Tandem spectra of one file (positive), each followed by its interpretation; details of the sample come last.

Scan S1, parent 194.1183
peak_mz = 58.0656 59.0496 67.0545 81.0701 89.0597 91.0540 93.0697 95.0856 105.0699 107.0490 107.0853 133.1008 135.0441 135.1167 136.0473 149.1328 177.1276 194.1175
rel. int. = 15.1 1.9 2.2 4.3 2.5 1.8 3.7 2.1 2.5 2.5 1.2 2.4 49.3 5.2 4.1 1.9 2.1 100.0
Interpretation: The ion is C11H16NO2+. (p = 1.00). Observed at 273 s.
Structure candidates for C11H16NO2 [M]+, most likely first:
(4-carboxyphenyl)methyl-trimethylazanium, C[N+](C)(C)Cc1ccc(C(=O)O)cc1 30%
other 70%

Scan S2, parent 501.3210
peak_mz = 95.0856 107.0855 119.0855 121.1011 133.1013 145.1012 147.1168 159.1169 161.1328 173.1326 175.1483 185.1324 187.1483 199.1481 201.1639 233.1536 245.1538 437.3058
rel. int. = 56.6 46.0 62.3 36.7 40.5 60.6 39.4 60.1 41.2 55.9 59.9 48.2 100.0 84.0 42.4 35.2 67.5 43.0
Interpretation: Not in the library, but it fragments like ilexgeninA (CC1CCC2(C(=O)O)CCC3(C)C(=CCC4C5(C)CCC(O)C(C)(C(=O)O)C5CCC43C)C2C1(C)O) offset by -2.0157 = -H2. Likely C30H44O6, observed as [M+H]+. Reads as two fewer hydrogens (one more ring or double bond). The formula is firmer than the structure. Observed at 274 s.

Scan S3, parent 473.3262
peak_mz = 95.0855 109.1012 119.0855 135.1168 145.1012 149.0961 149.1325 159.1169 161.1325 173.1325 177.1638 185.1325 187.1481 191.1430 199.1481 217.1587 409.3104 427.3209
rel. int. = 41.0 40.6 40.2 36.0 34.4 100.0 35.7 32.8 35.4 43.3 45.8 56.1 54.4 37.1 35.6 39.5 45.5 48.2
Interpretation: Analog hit: Platanic acid | CC(=O)C1CCC2(C(=O)O)CCC3(C)C(CCC4C5(C)CCC(O)C(C)(C)C5CCC43C)C12 | [M+H]+ | delta +13.9793 | +O -H2. Ion C29H45O5+, neutral C29H44O5. Treat the relationship as a lead only. Observed at 274 s.

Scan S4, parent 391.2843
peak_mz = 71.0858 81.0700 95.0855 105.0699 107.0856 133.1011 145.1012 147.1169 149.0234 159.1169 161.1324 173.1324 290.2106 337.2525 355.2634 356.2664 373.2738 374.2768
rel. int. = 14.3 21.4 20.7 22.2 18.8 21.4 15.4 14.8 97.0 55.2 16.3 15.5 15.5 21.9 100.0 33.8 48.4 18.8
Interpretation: The ion is C24H39O4+. (p = 1.00). Observed at 277 s.

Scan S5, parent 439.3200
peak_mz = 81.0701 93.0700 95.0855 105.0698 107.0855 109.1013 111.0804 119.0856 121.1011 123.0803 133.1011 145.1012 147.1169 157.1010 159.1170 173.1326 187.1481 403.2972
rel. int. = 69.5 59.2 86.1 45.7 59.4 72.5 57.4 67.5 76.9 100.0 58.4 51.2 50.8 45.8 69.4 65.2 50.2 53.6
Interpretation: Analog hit: a known compound | CC(=CCCC(C)C1CCC2(C)C3=CCC4C(C)(C)C(=O)CCC4(C)C3CCC12C)C(=O)O | [M+H]+ | delta -16.0313 | -CH4. Likely C29H42O3, observed as [M+H]+. The formula is firmer than the structure. Observed at 279 s.

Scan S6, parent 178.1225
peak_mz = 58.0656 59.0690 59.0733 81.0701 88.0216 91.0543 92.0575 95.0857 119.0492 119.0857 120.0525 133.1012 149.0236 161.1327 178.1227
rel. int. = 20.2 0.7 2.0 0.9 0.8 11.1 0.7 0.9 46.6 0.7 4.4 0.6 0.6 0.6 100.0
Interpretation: The ion is C11H16NO+. Likely class: Benzene and substituted derivatives. (p = 1.00). Observed at 280 s.
Structure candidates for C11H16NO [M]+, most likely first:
(3-formylphenyl)methyl-trimethylazanium, C[N+](C)(C)Cc1cccc(C=O)c1 34%
(2-formylphenyl)methyl-trimethylazanium, C[N+](C)(C)Cc1ccccc1C=O 27%
trimethyl(phenacyl)azanium, C[N+](C)(C)CC(=O)c1ccccc1 16%
(4-formylphenyl)methyl-trimethylazanium, C[N+](C)(C)Cc1ccc(C=O)cc1 4%
other 19%

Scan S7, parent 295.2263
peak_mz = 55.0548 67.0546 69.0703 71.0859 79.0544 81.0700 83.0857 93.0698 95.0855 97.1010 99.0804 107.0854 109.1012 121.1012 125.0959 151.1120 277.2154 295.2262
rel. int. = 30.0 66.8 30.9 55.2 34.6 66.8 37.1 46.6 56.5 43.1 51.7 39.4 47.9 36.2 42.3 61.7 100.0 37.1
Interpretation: The ion is C18H31O3+. (p = 1.00). Observed at 283 s.

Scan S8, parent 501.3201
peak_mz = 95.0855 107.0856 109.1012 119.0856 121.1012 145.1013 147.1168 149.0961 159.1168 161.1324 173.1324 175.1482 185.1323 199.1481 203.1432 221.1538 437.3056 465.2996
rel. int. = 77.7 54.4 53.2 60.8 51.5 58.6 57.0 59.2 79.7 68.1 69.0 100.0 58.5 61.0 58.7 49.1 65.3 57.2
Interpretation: The ion is C30H45O6+. (p = 1.00). Observed at 284 s.

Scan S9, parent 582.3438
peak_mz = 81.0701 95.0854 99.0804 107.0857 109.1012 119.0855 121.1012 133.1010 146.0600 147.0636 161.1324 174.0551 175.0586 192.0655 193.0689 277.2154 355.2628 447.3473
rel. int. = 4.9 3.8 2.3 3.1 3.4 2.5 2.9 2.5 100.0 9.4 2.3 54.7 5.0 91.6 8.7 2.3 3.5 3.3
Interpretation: Likely formula C34H47NO7 ([M+H]+, ion C34H48NO7+). (p = 0.96). Observed at 287 s.
Structure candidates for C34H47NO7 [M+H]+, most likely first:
CC(CCC(=O)O)C1CCC2C3C(O)CC4CC(OC(=O)CC5C(=O)Nc6ccccc65)CCC4(C)C3CC(O)C12C (in silico) 17%
other 83%

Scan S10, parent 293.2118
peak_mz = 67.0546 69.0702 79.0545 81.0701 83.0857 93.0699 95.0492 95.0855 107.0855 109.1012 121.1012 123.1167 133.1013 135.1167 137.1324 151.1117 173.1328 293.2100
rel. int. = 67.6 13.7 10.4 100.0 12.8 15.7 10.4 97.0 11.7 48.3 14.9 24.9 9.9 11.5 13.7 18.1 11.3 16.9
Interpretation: The ion is C18H29O3+. (p = 1.00). Observed at 287 s.

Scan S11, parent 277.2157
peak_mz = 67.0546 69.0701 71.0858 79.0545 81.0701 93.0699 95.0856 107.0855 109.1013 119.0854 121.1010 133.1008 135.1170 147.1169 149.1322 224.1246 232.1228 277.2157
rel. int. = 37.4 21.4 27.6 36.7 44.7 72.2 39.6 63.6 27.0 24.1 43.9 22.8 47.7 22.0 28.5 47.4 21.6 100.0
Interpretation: The ion is C18H29O2+. (p = 1.00). Observed at 288 s.

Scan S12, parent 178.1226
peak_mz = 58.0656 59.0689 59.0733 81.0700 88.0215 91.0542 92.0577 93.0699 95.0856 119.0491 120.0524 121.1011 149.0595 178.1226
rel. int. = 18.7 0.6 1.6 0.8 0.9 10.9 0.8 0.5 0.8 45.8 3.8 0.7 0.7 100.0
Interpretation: The ion is C11H16NO+. (p = 1.00). Observed at 292 s.
Structure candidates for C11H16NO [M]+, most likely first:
(3-formylphenyl)methyl-trimethylazanium, C[N+](C)(C)Cc1cccc(C=O)c1 34%
(2-formylphenyl)methyl-trimethylazanium, C[N+](C)(C)Cc1ccccc1C=O 27%
trimethyl(phenacyl)azanium, C[N+](C)(C)CC(=O)c1ccccc1 16%
(4-formylphenyl)methyl-trimethylazanium, C[N+](C)(C)Cc1ccc(C=O)cc1 4%
other 19%

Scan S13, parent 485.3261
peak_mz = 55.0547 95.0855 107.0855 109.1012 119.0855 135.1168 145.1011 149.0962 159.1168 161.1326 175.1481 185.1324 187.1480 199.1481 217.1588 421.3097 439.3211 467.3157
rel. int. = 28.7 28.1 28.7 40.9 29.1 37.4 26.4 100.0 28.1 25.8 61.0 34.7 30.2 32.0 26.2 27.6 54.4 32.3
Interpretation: Level 3: related to the [M+H]+ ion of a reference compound, C=C(C)C1CCC2(C(=O)O)CCC3(C)C(CCC4C5(C)CCC(=O)C(C)(C)C5C(O)CC43C)C12, with +O -H2 (+13.9793 Da). Ion C30H45O5+, neutral C30H44O5. Most simply CH2 oxidized to a carbonyl, position undetermined. The formula is firmer than the structure. Observed at 294 s.

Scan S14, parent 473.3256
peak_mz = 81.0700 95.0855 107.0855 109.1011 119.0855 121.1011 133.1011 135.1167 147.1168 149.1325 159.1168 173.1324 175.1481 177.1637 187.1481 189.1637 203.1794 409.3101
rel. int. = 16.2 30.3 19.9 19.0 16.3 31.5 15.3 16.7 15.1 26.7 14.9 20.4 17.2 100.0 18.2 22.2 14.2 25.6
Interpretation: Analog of Platanic acid (CC(=O)C1CCC2(C(=O)O)CCC3(C)C(CCC4C5(C)CCC(O)C(C)(C)C5CCC43C)C12); mass difference +13.9793, +O -H2. That gives C29H44O5 ([M+H]+). The link is tentative. Observed at 297 s.

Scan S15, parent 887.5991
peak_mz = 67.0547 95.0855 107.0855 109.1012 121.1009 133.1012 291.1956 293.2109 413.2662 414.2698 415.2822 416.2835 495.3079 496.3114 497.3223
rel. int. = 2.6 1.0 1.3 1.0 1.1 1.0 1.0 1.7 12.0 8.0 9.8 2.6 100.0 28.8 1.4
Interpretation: No annotation. Observed at 299 s.

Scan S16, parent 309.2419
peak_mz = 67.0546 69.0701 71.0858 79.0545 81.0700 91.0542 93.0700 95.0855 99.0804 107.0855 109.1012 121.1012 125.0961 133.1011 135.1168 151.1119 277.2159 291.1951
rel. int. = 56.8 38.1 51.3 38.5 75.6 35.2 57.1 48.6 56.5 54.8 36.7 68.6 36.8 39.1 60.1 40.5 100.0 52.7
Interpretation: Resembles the [M+H-H2O]+ spectrum of FA 18:1;O methyl ester (m/z 295.2632); the precursor differs by +O -H2. Ion formula C19H33O3+. The link is tentative. Observed at 300 s.

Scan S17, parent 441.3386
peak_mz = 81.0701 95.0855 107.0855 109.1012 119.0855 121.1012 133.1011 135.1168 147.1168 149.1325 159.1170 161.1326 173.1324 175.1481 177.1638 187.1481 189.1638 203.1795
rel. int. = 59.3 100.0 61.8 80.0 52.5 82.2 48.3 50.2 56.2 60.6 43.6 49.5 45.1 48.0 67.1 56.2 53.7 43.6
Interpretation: The ion is C29H45O3+. (p = 1.00). Observed at 302 s.

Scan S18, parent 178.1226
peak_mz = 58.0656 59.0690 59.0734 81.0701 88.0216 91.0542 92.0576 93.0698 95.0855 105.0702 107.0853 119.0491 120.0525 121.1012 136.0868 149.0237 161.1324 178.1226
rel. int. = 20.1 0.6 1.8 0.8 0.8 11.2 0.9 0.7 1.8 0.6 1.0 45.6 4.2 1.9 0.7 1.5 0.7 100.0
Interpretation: The ion is C11H16NO+. (p = 1.00). Observed at 303 s.
Structure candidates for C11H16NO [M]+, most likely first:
(3-formylphenyl)methyl-trimethylazanium, C[N+](C)(C)Cc1cccc(C=O)c1 34%
(2-formylphenyl)methyl-trimethylazanium, C[N+](C)(C)Cc1ccccc1C=O 27%
trimethyl(phenacyl)azanium, C[N+](C)(C)CC(=O)c1ccccc1 16%
(4-formylphenyl)methyl-trimethylazanium, C[N+](C)(C)Cc1ccc(C=O)cc1 4%
other 19%

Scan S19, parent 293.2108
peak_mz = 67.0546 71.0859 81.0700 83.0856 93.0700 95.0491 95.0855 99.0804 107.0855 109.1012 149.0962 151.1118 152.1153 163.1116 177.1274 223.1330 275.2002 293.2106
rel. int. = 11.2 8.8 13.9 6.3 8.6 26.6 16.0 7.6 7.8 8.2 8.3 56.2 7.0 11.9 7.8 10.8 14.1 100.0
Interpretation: The ion is C18H29O3+. (p = 1.00). Observed at 304 s.

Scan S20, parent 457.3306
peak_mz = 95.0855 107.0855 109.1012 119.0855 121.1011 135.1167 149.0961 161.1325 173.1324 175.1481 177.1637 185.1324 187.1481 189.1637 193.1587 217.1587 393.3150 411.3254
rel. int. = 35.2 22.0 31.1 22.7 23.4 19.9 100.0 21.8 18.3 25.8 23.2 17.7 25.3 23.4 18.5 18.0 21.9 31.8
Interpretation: Level 3: related to the [M+H]+ ion of Betulonic acid, C=C(C)C1CCC2(C(=O)O)CCC3(C)C(CCC4C5(C)CCC(=O)C(C)(C)C5CCC43C)C12, with +O -CH2 (+1.9793 Da). That gives C29H44O4 ([M+H]+). Treat the relationship as a lead only. Observed at 306 s.

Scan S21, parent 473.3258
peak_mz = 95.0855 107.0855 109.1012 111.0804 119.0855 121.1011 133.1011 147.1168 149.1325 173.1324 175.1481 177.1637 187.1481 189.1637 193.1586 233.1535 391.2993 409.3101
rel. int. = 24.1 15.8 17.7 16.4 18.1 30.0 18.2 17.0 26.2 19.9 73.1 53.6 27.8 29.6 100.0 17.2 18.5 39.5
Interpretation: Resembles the [M+H]+ spectrum of a known compound (C=C(C)C1CCC2(C(=O)O)CCC3(C)C(CCC4C5(C)CCC(=O)C(C)(C)C5C(O)CC43C)C12, m/z 471.3469); the precursor differs by +O -CH2. Formula C29H44O5, [M+H]+. The scaffold is a hypothesis. Observed at 308 s.

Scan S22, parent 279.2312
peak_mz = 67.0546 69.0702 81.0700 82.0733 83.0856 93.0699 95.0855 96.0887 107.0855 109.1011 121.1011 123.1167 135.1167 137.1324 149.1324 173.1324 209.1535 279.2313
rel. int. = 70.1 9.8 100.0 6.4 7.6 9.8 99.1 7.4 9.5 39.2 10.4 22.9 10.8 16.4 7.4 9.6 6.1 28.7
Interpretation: The ion is C18H31O2+. (p = 1.00). Observed at 311 s.

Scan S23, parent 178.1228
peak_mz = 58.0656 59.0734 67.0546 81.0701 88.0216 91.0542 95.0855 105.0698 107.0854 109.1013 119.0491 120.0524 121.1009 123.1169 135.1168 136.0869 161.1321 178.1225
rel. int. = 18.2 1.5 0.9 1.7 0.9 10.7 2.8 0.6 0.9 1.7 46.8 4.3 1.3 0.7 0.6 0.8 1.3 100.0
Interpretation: The ion is C11H16NO+. Likely class: Benzene and substituted derivatives. (p = 1.00). Observed at 313 s.
Structure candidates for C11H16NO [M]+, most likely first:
(3-formylphenyl)methyl-trimethylazanium, C[N+](C)(C)Cc1cccc(C=O)c1 34%
(2-formylphenyl)methyl-trimethylazanium, C[N+](C)(C)Cc1ccccc1C=O 27%
trimethyl(phenacyl)azanium, C[N+](C)(C)CC(=O)c1ccccc1 16%
(4-formylphenyl)methyl-trimethylazanium, C[N+](C)(C)Cc1ccc(C=O)cc1 4%
other 19%

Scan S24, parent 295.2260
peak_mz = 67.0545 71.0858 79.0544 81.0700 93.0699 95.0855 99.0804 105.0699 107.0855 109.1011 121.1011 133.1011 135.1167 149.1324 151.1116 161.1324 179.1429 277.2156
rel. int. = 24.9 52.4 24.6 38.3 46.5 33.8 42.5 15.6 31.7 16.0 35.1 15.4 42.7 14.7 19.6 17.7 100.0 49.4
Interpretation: The ion is C18H31O3+. (p = 1.00). Observed at 314 s.

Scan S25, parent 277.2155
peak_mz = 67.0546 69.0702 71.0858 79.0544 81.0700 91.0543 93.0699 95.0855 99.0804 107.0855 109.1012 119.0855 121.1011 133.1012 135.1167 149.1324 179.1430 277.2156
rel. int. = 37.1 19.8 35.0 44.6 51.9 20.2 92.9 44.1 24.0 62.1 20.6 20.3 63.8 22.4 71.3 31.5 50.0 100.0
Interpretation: The ion is C18H29O2+. (p = 1.00). Observed at 315 s.

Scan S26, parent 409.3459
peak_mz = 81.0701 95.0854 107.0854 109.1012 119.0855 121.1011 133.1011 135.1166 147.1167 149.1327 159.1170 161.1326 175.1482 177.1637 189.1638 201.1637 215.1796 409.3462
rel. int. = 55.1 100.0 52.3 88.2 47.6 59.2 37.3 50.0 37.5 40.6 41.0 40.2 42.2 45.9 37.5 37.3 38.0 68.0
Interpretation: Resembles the [M+H-H2O]+ spectrum of Allobetulin (CC1(C)CCC23CCC4(C)C(CCC5C6(C)CCC(O)C(C)(C)C6CCC54C)C2C1OC3, m/z 425.3778); the precursor differs by -CH4. Ion formula C29H45O+. The formula is firmer than the structure. Observed at 319 s.

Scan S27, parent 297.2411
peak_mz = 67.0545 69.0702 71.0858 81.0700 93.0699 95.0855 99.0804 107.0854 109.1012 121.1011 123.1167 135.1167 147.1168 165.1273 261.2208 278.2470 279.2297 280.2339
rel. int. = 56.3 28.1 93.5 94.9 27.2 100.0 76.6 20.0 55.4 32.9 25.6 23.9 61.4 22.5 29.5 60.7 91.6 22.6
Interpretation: The ion is C18H33O3+. (p = 1.00). Observed at 320 s.

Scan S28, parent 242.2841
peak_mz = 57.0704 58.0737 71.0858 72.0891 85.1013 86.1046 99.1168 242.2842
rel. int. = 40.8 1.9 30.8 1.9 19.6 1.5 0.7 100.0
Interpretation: The ion is C16H36N+. Likely class: Organonitrogen compounds. (p = 1.00). Observed at 322 s.

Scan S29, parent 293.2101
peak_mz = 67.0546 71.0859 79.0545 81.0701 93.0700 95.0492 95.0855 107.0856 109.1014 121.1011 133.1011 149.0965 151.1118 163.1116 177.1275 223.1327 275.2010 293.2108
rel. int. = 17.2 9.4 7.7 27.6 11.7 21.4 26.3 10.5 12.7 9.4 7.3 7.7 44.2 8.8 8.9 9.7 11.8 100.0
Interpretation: The ion is C18H29O3+. (p = 1.00). Observed at 324 s.

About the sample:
Source: Mus musculus
Mass spectrometer: Q Exactive
Preparation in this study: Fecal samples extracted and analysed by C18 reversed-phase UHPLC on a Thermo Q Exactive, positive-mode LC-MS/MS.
Latitude and longitude as deposited: 42.06 N, 87.67 W
Medium: regular chow diet
Method: C18 RP UHPLC, Q Exactive, positive mode
Strain: C57BL/6N
Material: feces
Treatment: control (no sleep disruption)
Time: before sleep disruption
Dataset: ONR MouseStudy
MassIVE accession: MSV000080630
